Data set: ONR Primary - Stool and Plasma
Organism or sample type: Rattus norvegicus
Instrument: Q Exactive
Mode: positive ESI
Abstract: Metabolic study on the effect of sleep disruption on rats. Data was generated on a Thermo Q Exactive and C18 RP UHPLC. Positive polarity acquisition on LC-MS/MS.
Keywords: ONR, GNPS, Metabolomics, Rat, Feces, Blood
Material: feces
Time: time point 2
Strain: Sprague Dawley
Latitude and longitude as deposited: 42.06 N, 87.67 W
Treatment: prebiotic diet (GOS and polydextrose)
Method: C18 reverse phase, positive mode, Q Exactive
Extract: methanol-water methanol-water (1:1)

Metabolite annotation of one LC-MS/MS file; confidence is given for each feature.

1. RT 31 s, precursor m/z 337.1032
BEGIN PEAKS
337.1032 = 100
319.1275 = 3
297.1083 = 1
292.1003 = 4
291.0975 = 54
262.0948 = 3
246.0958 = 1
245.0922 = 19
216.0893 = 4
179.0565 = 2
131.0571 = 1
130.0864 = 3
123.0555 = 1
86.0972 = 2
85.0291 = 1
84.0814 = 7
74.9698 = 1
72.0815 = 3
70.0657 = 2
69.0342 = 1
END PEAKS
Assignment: Ion formula probably C15H17N2O7+.
Fragment ions: 70.0657 = C4H8N+ | 72.0815 = C4H10N+ | 84.0814 = C5H10N+ | 130.0864 = C6H12NO2+ | 245.0922 = C13H13N2O3+ | 291.0975 = C14H15N2O5+ | 337.1032 = C15H17N2O7+ precursor

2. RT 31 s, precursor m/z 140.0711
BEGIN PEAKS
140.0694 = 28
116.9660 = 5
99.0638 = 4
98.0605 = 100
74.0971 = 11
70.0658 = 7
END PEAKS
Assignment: The ion is C7H10NO2+.
Fragment ions: 70.0658 = C4H8N+ | 98.0605 = C5H8NO+ | 140.0694 = C7H10NO2+ precursor
Chance of each structure for C7H11NO3 [M+H-H2O]+: 2-oxo-1-pyrrolidinepropionate, O=C(O)CCN1CCCC1=O, p=44% | none of these, p=56%

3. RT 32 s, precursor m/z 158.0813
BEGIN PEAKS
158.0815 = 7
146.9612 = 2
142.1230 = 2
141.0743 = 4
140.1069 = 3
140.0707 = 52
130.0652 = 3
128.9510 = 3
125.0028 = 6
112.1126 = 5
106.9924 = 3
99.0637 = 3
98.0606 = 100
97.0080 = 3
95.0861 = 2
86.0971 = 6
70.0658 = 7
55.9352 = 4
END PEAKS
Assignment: Ion C7H12NO3+, likely [M+H]+ of C7H11NO3; structure open.
Fragment ions: 70.0658 = C4H8N+ | 86.0971 = C5H12N+ | 98.0606 = C5H8NO+ | 140.0707 = C7H10NO2+ | 158.0815 = C7H12NO3+ precursor
Chance of each structure for C7H11NO3 [M+H]+: N-acetylproline, CC(=O)N1CCCC1C(=O)O, p=7% | 2-oxo-1-pyrrolidinepropionate, O=C(O)CCN1CCCC1=O, p=5% | none of these, p=88%

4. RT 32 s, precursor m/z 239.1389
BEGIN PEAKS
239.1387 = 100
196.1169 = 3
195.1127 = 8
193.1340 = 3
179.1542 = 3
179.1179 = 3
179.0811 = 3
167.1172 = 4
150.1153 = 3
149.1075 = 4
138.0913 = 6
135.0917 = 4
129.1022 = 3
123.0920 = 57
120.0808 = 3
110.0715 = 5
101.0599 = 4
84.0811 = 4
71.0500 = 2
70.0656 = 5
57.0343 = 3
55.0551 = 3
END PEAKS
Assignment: Ion formula probably C12H19N2O3+.
Fragment ions: 55.0551 = C4H7+ | 57.0343 = C3H5O+ | 70.0656 = C4H8N+ | 71.0500 = C4H7O+ | 84.0811 = C5H10N+ | 101.0599 = C5H9O2+ | 120.0808 = C8H10N+ | 123.0920 = C7H11N2+ | 129.1022 = C6H13N2O+ | 135.0917 = C8H11N2+ | 138.0913 = C8H12NO+ | 149.1075 = C9H13N2+ | 179.0811 = C9H11N2O2+ | 179.1179 = C10H15N2O+ | 193.1340 = C11H17N2O+ | 195.1127 = C10H15N2O2+ | 239.1387 = C12H19N2O3+ precursor

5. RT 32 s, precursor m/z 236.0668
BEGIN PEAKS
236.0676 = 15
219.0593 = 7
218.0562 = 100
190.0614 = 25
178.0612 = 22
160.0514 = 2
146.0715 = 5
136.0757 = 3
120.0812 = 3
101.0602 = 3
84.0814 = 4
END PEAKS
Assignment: Ion C10H10N3O4+, likely [M+H]+ of C10H9N3O4; structure open.
Fragment ions: 146.0715 = C8H8N3+ | 178.0612 = C8H8N3O2+ | 190.0614 = C9H8N3O2+ | 218.0562 = C10H8N3O3+ | 236.0676 = C10H10N3O4+ precursor
